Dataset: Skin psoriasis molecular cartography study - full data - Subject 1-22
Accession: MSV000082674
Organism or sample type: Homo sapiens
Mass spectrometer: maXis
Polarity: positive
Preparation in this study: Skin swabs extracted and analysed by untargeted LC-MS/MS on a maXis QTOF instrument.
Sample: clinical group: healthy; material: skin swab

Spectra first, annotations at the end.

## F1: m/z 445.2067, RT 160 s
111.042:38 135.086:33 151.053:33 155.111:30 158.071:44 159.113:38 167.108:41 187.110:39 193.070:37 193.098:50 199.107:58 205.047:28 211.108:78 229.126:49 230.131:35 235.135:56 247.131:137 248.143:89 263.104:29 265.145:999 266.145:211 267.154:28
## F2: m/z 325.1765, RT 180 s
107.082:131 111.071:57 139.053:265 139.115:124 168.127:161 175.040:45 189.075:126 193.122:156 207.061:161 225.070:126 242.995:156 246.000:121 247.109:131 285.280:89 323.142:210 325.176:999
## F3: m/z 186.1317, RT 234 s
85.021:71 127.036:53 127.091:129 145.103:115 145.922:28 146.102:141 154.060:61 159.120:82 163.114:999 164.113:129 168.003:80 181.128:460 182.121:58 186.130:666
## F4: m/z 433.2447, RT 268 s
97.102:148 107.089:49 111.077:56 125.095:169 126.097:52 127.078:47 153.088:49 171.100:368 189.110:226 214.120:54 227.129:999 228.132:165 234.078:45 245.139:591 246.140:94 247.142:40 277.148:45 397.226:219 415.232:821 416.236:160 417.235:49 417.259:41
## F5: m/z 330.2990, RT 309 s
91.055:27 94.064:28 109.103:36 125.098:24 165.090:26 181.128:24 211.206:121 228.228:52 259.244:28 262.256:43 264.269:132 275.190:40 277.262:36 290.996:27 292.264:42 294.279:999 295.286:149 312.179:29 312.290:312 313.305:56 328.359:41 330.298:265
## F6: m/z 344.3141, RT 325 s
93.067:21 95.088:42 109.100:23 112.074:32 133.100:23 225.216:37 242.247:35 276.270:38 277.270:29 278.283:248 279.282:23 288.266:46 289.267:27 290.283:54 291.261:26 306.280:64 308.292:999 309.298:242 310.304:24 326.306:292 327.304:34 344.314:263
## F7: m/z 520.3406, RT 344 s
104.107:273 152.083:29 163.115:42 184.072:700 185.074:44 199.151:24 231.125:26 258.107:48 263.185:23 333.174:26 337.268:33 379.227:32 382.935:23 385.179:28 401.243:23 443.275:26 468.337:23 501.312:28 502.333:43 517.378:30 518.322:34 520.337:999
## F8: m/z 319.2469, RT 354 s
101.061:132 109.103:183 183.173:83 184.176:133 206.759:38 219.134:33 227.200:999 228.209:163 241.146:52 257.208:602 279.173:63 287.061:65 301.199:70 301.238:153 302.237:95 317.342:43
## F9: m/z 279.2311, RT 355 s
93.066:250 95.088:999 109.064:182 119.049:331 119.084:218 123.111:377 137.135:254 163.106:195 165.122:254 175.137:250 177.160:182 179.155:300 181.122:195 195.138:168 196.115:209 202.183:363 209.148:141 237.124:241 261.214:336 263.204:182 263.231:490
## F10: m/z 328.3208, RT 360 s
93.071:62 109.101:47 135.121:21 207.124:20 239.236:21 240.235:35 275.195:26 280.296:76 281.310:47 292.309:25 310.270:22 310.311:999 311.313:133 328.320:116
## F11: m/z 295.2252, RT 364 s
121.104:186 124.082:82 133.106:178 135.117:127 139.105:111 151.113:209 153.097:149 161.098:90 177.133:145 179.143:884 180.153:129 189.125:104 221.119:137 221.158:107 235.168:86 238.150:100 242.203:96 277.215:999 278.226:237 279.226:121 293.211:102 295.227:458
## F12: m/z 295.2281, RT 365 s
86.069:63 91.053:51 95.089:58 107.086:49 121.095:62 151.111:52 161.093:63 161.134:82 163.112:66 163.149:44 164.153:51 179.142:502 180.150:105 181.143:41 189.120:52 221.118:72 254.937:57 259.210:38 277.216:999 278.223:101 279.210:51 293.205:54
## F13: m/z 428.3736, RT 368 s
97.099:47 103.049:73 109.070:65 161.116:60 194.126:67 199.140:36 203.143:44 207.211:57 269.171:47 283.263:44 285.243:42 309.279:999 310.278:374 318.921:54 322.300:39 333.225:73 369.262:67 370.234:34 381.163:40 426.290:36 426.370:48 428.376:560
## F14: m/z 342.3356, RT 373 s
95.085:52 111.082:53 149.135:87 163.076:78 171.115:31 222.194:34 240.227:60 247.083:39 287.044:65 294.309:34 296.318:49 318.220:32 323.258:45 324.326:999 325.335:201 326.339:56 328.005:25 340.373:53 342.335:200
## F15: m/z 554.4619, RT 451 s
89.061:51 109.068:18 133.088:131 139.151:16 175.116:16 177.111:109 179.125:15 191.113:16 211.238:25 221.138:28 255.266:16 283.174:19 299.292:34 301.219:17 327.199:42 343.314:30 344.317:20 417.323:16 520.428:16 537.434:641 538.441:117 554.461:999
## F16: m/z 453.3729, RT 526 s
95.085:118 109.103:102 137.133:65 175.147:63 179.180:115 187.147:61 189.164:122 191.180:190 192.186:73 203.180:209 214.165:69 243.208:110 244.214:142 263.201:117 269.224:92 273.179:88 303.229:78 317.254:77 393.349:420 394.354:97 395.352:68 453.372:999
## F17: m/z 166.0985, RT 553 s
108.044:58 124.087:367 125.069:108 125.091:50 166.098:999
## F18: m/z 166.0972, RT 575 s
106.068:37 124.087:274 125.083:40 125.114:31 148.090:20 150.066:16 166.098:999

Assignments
F1 (445.2067): Main product ions: 265.145 C15H21O4+, 247.131 C15H19O3+. C21H33O10+; most likely C21H32O10 as [M+H]+. No structure assigned.
Ranked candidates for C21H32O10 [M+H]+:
- dihydrophaseic acid 4-O-glucoside, CC(C=CC1(O)C2(C)COC1(C)CC(OC1OC(CO)C(O)C(O)C1O)C2)=CC(=O)O (32%)
- none of these (68%)
F2 (325.1765): Not annotated.
F3 (186.1317): Not annotated.
F4 (433.2447): Best ion formula, uncertain: C21H37O9+.
F5 (330.2990): C19H40NO3+; most likely C19H39NO3 as [M+H]+. No structure assigned.
F6 (344.3141): C20H42NO3+; most likely C20H41NO3 as [M+H]+. No structure assigned.
F7 (520.3406): Assigned ions: 184.072 C5H15NO4P+, 104.107 C5H14NO+. Level 3: LPC 18:2 | C26H50NO7P | [M+H]+.
F8 (319.2469): C17H35O5+; most likely C17H34O5 as [M+H]+. No structure assigned.
Ranked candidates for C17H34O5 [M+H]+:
- [2-hydroxy-3-(2-hydroxyethoxy)propyl] dodecanoate, CCCCCCCCCCCC(=O)OCC(O)COCCO (23%)
- CCCCCCCCCCCC(=O)OCCOCC(O)CO (in silico) (4%)
- none of these (73%)
F9 (279.2311): Unknown.
F10 (328.3208): The ion is C20H42NO2+.
Ranked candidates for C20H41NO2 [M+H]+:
- N,N-Dimethylsphingosine, CCCCCCCCCCCCCC=CC(O)C(CO)N(C)C (15%)
- NAE 18:0, CCCCCCCCCCCCCCCCCC(=O)NCCO (3%)
- none of these (82%)
F11 (295.2252): C18H31O3+; most likely C18H30O3 as [M+H]+. No structure assigned.
F12 (295.2281): Assigned ions: 277.216 C18H29O2+, 179.142 C12H19O+. The ion is C18H31O3+.
F13 (428.3736): Peaks explained: 309.279 C20H37O2+, 207.211 C15H27+, 203.143 C14H19O+. The ion is C25H50NO4+.
F14 (342.3356): The ion is C21H44NO2+.
Ranked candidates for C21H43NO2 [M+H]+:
- 12-hydroxy-N-propyloctadecanamide, CCCCCCC(O)CCCCCCCCCCC(=O)NCCC (10%)
- none of these (90%)
F15 (554.4619): The ion is C29H64NO8+. Likely class: Organooxygen compounds.
F16 (453.3729): The ion is C31H49O2+.
Ranked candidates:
- COC(=O)C12CCC(C)(C)CC1C1=CCC3C4(C)CC=CC(C)(C)C4CCC3(C)C1(C)CC2 as [M+H]+ (25%)
- COC(=O)C12CCC(C)(C)CC1C1=CCC3C4(C)CCC(O)C(C)(C)C4CCC3(C)C1(C)CC2 as [M+H-H2O]+ (8%)
- Methyl ursolate, COC(=O)C12CCC(C)C(C)C1C1=CCC3C4(C)CCC(O)C(C)(C)C4CCC3(C)C1(C)CC2 as [M+H-H2O]+ (4%)
- COC(=O)C12CCC(C)(C)CC1C1=CCC3C4(C)CCC(C)C(C)=C4CCC3(C)C1(C)CC2 as [M+H]+ (4%)
- none of these (59%)
F17 (166.0985): C8H12N3O+; most likely C8H11N3O as [M+H]+. No structure assigned. Likely class: Organonitrogen compounds.
Ranked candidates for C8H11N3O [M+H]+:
- N-(4,6-dimethylpyrimidin-2-yl)acetamide, CC(=O)Nc1nc(C)cc(C)n1 (5%)
- N-(2,5-dimethylpyrimidin-4-yl)acetamide, CC(=O)Nc1nc(C)ncc1C (in silico) (5%)
- none of these (90%)
F18 (166.0972): Fragment formulas: 150.066 C7H8N3O+, 124.087 C6H10N3+. C8H12N3O+; most likely C8H11N3O as [M+H]+. No structure assigned. Likely class: Organonitrogen compounds.
Ranked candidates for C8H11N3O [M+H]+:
- N-(2,5-dimethylpyrimidin-4-yl)acetamide, CC(=O)Nc1nc(C)ncc1C (in silico) (8%)
- N-(2,6-dimethylpyrimidin-4-yl)acetamide, CC(=O)Nc1cc(C)nc(C)n1 (in silico) (6%)
- N-(4,6-dimethylpyrimidin-2-yl)acetamide, CC(=O)Nc1nc(C)cc(C)n1 (6%)
- none of these (80%)
